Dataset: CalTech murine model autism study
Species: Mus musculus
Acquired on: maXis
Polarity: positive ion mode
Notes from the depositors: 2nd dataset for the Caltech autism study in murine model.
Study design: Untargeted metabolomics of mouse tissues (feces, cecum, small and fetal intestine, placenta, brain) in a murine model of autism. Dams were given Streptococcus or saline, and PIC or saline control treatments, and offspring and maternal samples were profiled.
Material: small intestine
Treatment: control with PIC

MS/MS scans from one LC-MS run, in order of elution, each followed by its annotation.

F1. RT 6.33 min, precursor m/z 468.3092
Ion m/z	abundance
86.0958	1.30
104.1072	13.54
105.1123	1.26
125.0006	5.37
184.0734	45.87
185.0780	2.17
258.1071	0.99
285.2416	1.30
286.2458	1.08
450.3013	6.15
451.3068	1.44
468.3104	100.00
Level 3: LPC 14:0 | C22H46NO7P | [M+H]+.

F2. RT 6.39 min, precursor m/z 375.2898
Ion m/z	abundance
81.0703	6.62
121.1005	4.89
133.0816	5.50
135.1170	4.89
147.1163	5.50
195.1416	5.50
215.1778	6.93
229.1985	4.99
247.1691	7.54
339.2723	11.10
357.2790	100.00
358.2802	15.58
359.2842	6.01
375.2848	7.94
Fragments: 357.2790 C24H37O2+, 247.1691 C16H23O2+, 147.1163 C11H15+, 135.1170 C10H15+, 121.1005 C9H13+, 81.0703 C6H9+. Ion formula C24H39O3+; adduct and structure open. Likely class: Steroids and steroid derivatives.
Chance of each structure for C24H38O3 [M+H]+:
- 0.06 CC(CCC(=O)O)C1CC(=O)C2C3CCC4CCCCC4(C)C3CCC12C
- 0.04 CC(CCC(=O)O)C1CCC2C3CC(=O)C4CCCCC4(C)C3CCC12C
- 0.04 CC(CCC(=O)O)C1CCC2C3C(=O)CC4CCCCC4(C)C3CCC12C
- 0.86 something else

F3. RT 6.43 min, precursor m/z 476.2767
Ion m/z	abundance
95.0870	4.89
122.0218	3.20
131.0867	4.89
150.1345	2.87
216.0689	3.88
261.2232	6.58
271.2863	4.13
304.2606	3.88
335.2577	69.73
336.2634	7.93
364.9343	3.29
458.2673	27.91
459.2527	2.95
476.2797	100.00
Lipid: LPE 18:3 (C23H42NO7P, [M+H]+).

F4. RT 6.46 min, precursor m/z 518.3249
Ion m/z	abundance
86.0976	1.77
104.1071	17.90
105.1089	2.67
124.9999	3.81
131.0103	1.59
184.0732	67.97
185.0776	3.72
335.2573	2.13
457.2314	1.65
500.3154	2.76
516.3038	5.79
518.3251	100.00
Fragments are those of a lysophosphatidylcholine. Mass fits LPC 18:3, C26H48NO7P, as [M+H]+.

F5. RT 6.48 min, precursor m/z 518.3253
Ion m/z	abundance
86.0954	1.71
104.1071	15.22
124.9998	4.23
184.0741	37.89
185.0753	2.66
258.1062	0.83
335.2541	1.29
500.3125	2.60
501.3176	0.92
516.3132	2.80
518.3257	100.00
Peaks explained: 184.0741 C5H15NO4P+, 104.1071 C5H14NO+. Level 3: LPC 18:3 | C26H48NO7P | [M+H]+. The chain is known only by its carbons and double bonds.

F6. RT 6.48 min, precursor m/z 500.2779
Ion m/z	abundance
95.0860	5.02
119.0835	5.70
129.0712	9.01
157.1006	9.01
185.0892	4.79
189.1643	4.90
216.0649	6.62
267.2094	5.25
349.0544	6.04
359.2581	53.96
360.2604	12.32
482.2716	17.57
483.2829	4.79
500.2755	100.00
Assigned ions: 359.2581 C23H35O3+, 267.2094 C13H32O3P+, 216.0649 C12H10NO3+, 157.1006 C12H13+. Lipid: LPE 20:5 (C25H42NO7P, [M+H]+).

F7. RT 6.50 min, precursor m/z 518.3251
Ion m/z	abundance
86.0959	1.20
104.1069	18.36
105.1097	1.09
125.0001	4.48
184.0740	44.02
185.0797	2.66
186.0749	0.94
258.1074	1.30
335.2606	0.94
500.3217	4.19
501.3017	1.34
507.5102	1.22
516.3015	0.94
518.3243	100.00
LPC 18:3, C26H48NO7P, [M+H]+; lysophosphatidylcholine by its class-specific fragments.

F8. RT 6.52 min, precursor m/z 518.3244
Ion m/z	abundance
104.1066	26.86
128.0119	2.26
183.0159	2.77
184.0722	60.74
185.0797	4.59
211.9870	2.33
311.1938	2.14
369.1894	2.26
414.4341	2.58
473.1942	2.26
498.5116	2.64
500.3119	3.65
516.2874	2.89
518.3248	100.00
Level 3: LPC 18:3 | C26H48NO7P | [M+H]+.

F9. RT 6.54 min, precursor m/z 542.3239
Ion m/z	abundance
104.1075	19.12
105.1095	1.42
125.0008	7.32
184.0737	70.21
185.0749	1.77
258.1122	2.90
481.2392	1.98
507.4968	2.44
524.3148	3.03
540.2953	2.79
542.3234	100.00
Level 3: LPC 20:5 | C28H48NO7P | [M+H]+.

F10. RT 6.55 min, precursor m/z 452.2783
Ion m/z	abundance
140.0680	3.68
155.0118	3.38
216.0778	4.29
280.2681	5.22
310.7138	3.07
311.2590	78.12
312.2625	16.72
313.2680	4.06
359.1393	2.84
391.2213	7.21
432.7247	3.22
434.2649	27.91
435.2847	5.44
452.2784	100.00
LPE 16:1, C21H42NO7P, [M+H]+; lysophosphatidylethanolamine by its class-specific fragments.

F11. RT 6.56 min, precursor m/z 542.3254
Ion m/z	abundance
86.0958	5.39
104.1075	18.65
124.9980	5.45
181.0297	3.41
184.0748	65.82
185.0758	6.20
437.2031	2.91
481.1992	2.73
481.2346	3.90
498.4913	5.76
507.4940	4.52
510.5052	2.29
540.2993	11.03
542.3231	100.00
Peaks explained: 104.1075 C5H14NO+, 86.0958 C5H12N+. lysophosphatidylcholine; LPC 20:5; C28H48NO7P; [M+H]+.

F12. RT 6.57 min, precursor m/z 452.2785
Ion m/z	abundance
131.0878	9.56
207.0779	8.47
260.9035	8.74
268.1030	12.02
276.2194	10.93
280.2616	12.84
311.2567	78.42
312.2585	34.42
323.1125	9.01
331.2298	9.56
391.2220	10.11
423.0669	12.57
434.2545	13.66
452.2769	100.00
Lipid: LPE 16:1 (C21H42NO7P, [M+H]+).

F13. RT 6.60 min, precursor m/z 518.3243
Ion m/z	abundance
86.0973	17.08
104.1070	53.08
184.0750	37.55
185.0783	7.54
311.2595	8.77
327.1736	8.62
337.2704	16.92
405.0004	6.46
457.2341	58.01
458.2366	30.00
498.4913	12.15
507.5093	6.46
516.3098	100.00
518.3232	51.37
LPC 18:3, C26H48NO7P, [M+H]+; lysophosphatidylcholine by its class-specific fragments.

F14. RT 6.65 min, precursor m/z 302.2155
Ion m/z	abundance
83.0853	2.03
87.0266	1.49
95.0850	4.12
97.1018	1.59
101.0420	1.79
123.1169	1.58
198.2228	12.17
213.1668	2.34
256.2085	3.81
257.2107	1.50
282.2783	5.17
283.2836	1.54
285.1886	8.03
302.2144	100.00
Likely formula C16H31NO2S ([M+H]+, ion C16H32NO2S+). Likely class: Carboxylic acids and derivatives.
Chance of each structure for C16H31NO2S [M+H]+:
- 0.48 2-dodecyl-1,3-thiazolidine-4-carboxylic acid, CCCCCCCCCCCCC1NC(C(=O)O)CS1
- 0.52 something else

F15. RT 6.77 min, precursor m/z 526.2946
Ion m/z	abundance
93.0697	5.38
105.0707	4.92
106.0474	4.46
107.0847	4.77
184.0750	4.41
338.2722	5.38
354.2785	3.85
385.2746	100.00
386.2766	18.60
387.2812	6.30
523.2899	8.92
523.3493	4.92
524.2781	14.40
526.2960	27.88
Main product ions: 385.2746 C25H37O3+, 105.0707 C8H9+, 93.0697 C7H9+. Fragments are those of a lysophosphatidylethanolamine. Mass fits LPE 22:6, C27H44NO7P, as [M+H]+.

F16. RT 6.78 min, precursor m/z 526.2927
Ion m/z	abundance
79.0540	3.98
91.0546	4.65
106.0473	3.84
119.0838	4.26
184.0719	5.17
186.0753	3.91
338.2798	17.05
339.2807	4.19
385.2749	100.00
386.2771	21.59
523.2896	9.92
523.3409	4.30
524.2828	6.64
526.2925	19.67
Ion formula C27H45NO7P+; adduct and structure open. Likely class: Glycerophospholipids.

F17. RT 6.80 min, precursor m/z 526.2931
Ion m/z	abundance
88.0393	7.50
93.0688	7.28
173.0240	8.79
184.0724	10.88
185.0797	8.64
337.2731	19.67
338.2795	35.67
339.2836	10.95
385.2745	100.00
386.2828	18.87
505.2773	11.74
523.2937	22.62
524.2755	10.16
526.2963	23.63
Ion formula C27H45NO7P+; adduct and structure open. Likely class: Glycerophospholipids.

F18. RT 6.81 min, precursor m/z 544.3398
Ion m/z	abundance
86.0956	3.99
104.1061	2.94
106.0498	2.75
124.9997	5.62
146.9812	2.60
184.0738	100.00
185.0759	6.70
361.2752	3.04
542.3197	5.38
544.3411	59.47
Likely formula C28H50NO7P ([M+H]+, ion C28H51NO7P+). Likely class: Glycerophospholipids.

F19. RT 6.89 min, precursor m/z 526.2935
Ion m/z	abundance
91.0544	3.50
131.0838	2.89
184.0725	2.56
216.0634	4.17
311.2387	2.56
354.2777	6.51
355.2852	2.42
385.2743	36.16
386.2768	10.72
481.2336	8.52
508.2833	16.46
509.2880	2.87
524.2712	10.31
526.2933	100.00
Fragment formulas: 508.2833 C27H43NO6P+, 385.2743 C25H37O3+. Ion formula C27H45NO7P+; adduct and structure open. Likely class: Glycerophospholipids.

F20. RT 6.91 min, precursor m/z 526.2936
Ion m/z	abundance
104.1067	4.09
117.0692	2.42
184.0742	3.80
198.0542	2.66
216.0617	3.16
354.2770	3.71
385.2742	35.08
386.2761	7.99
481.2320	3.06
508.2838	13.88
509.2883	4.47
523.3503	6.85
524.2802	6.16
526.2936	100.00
Ion formula C27H45NO7P+; adduct and structure open. Likely class: Glycerophospholipids.

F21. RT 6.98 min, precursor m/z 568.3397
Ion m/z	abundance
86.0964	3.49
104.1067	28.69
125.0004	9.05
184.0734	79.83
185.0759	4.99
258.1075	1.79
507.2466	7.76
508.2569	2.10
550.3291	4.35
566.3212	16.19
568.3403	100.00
Fragments: 550.3291 C30H49NO6P+, 184.0734 C5H15NO4P+, 125.0004 C2H6O4P+, 104.1067 C5H14NO+. Level 3: LPC 22:6 | C30H50NO7P | [M+H]+.

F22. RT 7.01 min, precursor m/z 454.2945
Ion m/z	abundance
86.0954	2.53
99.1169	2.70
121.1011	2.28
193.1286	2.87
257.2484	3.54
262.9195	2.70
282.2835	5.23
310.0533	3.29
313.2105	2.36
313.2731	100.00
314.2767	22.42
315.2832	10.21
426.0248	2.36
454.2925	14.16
Lipid: LPE 16:0 (C21H44NO7P, [M+H]+). Branching and the place of the chain on the backbone are not determined.

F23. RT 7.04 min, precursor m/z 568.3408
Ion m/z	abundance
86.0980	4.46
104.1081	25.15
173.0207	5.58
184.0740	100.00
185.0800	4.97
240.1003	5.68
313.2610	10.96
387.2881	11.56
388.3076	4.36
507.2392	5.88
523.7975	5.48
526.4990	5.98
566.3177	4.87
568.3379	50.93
[M+H]+ of LPC 22:6, C30H50NO7P (rule-based lipid annotation).

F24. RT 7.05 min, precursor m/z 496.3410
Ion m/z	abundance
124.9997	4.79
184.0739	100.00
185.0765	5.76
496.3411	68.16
Ion formula C24H51NO7P+; adduct and structure open. Likely class: Glycerophospholipids.

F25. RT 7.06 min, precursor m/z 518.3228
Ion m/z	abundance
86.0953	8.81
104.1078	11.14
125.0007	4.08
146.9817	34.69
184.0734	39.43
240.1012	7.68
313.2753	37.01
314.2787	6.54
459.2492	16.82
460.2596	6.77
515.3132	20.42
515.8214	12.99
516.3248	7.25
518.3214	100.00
Ion formula C24H50NNaO7P+; adduct and structure open. Likely class: Glycerophospholipids.

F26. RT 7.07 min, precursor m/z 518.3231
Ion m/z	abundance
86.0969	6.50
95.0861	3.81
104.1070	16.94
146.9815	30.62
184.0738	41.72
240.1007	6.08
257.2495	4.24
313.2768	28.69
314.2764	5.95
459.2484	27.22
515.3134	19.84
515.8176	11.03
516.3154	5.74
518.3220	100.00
Ion formula C24H50NNaO7P+; adduct and structure open. Likely class: Glycerophospholipids.

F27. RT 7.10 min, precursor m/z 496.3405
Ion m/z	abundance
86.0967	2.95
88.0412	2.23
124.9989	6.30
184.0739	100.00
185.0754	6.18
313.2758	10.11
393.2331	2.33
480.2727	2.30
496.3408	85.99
Ion formula C24H51NO7P+; adduct and structure open. Likely class: Glycerophospholipids.

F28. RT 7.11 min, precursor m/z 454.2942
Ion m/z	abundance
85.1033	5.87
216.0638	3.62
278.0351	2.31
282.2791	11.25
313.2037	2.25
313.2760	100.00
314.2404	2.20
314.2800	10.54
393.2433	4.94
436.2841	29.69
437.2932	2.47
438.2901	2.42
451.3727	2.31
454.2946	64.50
Fragments are those of a lysophosphatidylethanolamine. Mass fits LPE 16:0, C21H44NO7P, as [M+H]+.

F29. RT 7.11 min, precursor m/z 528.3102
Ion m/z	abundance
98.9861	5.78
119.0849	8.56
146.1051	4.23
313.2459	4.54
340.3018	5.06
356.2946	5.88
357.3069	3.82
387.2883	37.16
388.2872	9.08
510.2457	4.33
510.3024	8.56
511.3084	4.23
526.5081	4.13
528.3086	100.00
Assigned ions: 387.2883 C25H39O3+, 356.2946 C24H38NO+, 119.0849 C9H11+. LPE 22:5, C27H46NO7P, [M+H]+; lysophosphatidylethanolamine by its class-specific fragments. Double-bond position and branching are not determined.

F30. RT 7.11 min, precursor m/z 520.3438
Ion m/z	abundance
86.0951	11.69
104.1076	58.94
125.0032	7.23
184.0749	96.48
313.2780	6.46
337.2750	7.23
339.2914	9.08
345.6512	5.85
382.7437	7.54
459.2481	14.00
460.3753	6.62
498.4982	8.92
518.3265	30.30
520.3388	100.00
Not annotated.
